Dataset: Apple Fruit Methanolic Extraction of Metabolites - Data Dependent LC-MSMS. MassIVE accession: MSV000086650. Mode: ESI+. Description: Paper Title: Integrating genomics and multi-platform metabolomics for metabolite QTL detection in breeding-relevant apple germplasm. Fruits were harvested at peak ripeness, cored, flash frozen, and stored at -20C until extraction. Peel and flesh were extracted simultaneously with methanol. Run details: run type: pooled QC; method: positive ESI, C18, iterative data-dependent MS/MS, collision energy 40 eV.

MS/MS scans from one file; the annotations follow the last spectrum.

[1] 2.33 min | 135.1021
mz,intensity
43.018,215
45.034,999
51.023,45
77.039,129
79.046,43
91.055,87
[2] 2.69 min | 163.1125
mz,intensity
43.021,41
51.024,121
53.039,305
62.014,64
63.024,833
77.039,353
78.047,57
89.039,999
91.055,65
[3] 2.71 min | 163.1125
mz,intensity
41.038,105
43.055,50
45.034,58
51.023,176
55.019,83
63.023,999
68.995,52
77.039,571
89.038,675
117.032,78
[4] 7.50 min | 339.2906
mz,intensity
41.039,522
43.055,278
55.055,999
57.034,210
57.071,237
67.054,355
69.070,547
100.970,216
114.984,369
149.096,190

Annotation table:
1 (135.1021): C6H15O3+; most likely C6H14O3 as [M+H]+. No structure assigned.
Assigned peaks: 43.018 C2H3O+; 45.034 C2H5O+; 51.023 C4H3+
Candidates for C6H14O3 [M+H]+, with the chance of each: Diglyme, COCCOCCOC 0.20; 2-(2-Ethoxyethoxy)ethanol, CCOCCOCCO 0.05; 1,2,6-Hexanetriol, OCCCCC(O)CO 0.04; none of these 0.71
2 (163.1125): Ion formula C11H15O+; adduct and structure open.
Assigned peaks: 53.039 C4H5+; 63.024 C5H3+; 77.039 C6H5+; 89.039 C7H5+; 91.055 C7H7+
3 (163.1125): Ion formula C11H15O+; adduct and structure open.
Assigned peaks: 41.038 C3H5+; 45.034 C2H5O+; 51.023 C4H3+; 63.023 C5H3+; 77.039 C6H5+; 89.038 C7H5+
4 (339.2906): Ion formula C21H39O3+; adduct and structure open.
Assigned peaks: 41.039 C3H5+; 43.055 C3H7+; 55.055 C4H7+; 57.034 C3H5O+; 57.071 C4H9+; 67.054 C5H7+; 69.070 C5H9+; 149.096 C10H13O+
